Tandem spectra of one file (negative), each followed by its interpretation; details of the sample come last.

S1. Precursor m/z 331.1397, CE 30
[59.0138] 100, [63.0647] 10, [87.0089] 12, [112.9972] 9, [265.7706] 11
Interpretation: Ion formula C15H23O8-; adduct and structure open. Confidence 0.95. RT 18.9 min.
Peak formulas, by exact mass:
- m/z 87.0089 C3H3O3-
- m/z 59.0138 C2H3O2-

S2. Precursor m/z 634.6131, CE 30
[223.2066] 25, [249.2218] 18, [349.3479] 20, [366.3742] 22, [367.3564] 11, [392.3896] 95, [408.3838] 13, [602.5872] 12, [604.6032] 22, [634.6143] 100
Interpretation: Ion formula C41H80NO3-; adduct and structure open. Class: Sphingolipids. Confidence 0.99. RT 18.8 min.
Peak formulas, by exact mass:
- m/z 634.6143 C41H80NO3- precursor
- m/z 604.6032 C40H78NO2- loss of CH2O
- m/z 602.5872 C40H76NO2- loss of CH4O
- m/z 408.3838 C26H50NO2-
- m/z 392.3896 C26H50NO-
- m/z 366.3742 C24H48NO-
- m/z 349.3479 C24H45O-
- m/z 249.2218 C17H29O-
- m/z 223.2066 C15H27O-

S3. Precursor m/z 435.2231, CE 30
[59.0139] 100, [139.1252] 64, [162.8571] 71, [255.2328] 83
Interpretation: Ion formula C20H35O10-; adduct and structure open. Another ion of the same compound would help confirm this. Confidence 0.92. RT 18.8 min.
Peak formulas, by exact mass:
- m/z 255.2328 C16H31O2-
- m/z 59.0139 C2H3O2-

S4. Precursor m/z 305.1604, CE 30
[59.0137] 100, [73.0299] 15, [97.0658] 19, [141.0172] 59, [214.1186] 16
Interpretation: Ion formula C14H25O7-; adduct and structure open. Another ion of the same compound would help confirm this. Confidence 0.96. RT 18.9 min.
Peak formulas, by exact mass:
- m/z 97.0658 C6H9O-
- m/z 73.0299 C3H5O2-
- m/z 59.0137 C2H3O2-

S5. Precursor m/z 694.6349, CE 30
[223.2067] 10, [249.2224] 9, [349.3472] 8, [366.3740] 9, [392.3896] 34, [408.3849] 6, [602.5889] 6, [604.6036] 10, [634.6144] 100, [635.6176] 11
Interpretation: Tentative: Cer 41:1;O2 (C41H81NO3, [M+CH3COO]-). Sum composition; the individual chains are not resolved. Class: ceramide. RT 18.8 min.
Peak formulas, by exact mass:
- m/z 634.6144 C41H80NO3- loss of C2H4O2
- m/z 604.6036 C40H78NO2- loss of C3H6O3
- m/z 392.3896 C26H50NO-
- m/z 366.3740 C24H48NO-
- m/z 249.2224 C17H29O-
- m/z 223.2067 C15H27O-

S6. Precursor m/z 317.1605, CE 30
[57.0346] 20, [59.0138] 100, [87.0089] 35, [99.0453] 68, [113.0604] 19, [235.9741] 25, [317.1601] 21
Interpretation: Ion formula probably C15H25O7-. Confidence 0.84. RT 18.9 min.
Peak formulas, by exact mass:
- m/z 317.1601 C15H25O7- precursor
- m/z 113.0604 C6H9O2-
- m/z 99.0453 C5H7O2-
- m/z 87.0089 C3H3O3-
- m/z 59.0138 C2H3O2-
- m/z 57.0346 C3H5O-

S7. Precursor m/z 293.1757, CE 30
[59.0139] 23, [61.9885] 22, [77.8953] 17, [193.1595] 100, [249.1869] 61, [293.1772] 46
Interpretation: Ion formula C17H25O4-; adduct and structure open. Confidence 1.00. RT 18.9 min.
Peak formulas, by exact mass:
- m/z 293.1772 C17H25O4- precursor
- m/z 193.1595 C13H21O-
- m/z 59.0139 C2H3O2-

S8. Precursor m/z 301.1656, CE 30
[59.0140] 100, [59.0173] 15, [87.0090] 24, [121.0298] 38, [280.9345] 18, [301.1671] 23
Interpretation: Ion formula C15H25O6-; adduct and structure open. Confidence 0.96. RT 18.8 min.
Peak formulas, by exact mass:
- m/z 301.1671 C15H25O6- precursor
- m/z 121.0298 C7H5O2-
- m/z 87.0090 C3H3O3-
- m/z 59.0140 C2H3O2-

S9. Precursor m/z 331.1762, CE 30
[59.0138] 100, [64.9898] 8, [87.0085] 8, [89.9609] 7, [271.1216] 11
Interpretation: Ion formula C16H27O7-; adduct and structure open. Confidence 0.98. RT 18.9 min.
Peak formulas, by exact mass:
- m/z 87.0085 C3H3O3-
- m/z 59.0138 C2H3O2-

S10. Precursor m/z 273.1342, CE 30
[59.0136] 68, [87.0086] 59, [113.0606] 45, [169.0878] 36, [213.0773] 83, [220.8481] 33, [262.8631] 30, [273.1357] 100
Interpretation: Ion formula C13H21O6-; adduct and structure open. Confidence 1.00. RT 18.8 min.
Peak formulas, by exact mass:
- m/z 273.1357 C13H21O6- precursor
- m/z 213.0773 C10H13O5- loss of C3H8O
- m/z 169.0878 C9H13O3-
- m/z 113.0606 C6H9O2-
- m/z 87.0086 C3H3O3-
- m/z 59.0136 C2H3O2-

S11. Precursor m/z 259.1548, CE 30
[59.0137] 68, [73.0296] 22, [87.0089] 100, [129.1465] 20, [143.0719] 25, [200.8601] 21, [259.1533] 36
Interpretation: Ion formula C13H23O5-; adduct and structure open. Confidence 0.99. RT 18.8 min.
Peak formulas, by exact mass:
- m/z 259.1533 C13H23O5- precursor
- m/z 143.0719 C7H11O3-
- m/z 87.0089 C3H3O3-
- m/z 73.0296 C3H5O2-
- m/z 59.0137 C2H3O2-

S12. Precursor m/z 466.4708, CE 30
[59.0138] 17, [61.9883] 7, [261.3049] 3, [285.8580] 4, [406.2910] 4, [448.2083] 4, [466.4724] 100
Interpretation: Unassigned. RT 18.9 min.

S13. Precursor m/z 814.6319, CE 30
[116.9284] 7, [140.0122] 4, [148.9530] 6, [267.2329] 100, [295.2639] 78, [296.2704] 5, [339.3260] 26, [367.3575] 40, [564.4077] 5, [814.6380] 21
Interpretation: phosphatidylethanolamine; PE 41:1; C46H90NO8P; [M-H]-. RT 18.8 min.
Peak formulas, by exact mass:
- m/z 814.6380 C46H89NO8P- precursor
- m/z 367.3575 C24H47O2-
- m/z 339.3260 C22H43O2-
- m/z 295.2639 C19H35O2-
- m/z 267.2329 C17H31O2-
- m/z 140.0122 C2H7NO4P-

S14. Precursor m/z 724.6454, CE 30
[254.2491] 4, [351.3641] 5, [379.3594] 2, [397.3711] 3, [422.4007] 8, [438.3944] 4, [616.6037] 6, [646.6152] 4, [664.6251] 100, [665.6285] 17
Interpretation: Ion formula C44H86NO6-; adduct and structure open. Class: Sphingolipids. Confidence 1.00. RT 18.8 min.
Peak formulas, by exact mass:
- m/z 664.6251 C42H82NO4- loss of C2H4O2
- m/z 616.6037 C41H78NO2-
- m/z 422.4007 C27H52NO2-
- m/z 351.3641 C24H47O-
- m/z 254.2491 C16H32NO-

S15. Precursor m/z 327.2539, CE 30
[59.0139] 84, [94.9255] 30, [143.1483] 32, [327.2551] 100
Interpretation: Ion formula C19H35O4-; adduct and structure open. Confidence 0.93. RT 18.9 min.
Peak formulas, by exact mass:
- m/z 327.2551 C19H35O4- precursor
- m/z 59.0139 C2H3O2-

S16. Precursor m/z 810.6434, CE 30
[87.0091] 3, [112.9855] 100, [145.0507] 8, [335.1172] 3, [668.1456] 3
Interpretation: Not annotated. RT 18.8 min.

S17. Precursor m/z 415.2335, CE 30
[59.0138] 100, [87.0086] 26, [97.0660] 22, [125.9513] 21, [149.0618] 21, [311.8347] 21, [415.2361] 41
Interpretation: Ion formula C21H35O8-; adduct and structure open. Confidence 0.98. RT 18.8 min.
Peak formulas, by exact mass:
- m/z 415.2361 C21H35O8- precursor
- m/z 97.0660 C6H9O-
- m/z 87.0086 C3H3O3-
- m/z 59.0138 C2H3O2-

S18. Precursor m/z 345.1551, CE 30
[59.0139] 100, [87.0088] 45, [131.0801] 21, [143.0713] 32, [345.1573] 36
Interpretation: Ion formula C16H25O8-; adduct and structure open. Confidence 0.97. RT 18.8 min.
Peak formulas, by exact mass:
- m/z 345.1573 C16H25O8- precursor
- m/z 143.0713 C7H11O3-
- m/z 87.0088 C3H3O3-
- m/z 59.0139 C2H3O2-

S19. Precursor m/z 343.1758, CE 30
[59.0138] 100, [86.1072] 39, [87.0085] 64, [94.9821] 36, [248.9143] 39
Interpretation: Ion formula C17H27O7-; adduct and structure open. Confidence 0.93. RT 18.8 min.
Peak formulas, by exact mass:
- m/z 87.0085 C3H3O3-
- m/z 59.0138 C2H3O2-

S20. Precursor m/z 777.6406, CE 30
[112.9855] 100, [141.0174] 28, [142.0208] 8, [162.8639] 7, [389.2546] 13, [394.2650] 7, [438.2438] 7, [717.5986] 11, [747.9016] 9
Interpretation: No annotation. RT 18.8 min.

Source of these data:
Sample origin: Caenorhabditis elegans
Instrument: Thermo Orbitrap ID-X Tribrid
Run details: medium: NGM plates with OP50, 51 mM NaCl; time: day 1 adult; method: negative mode lipidomics, C18; material: whole worms (day 1 adults); genotype: wild type; chromatography: Reversed phase; Thermo Accucore Vanquish C18+ UHPLC (100 x 2.1mm, 1.5um)
Data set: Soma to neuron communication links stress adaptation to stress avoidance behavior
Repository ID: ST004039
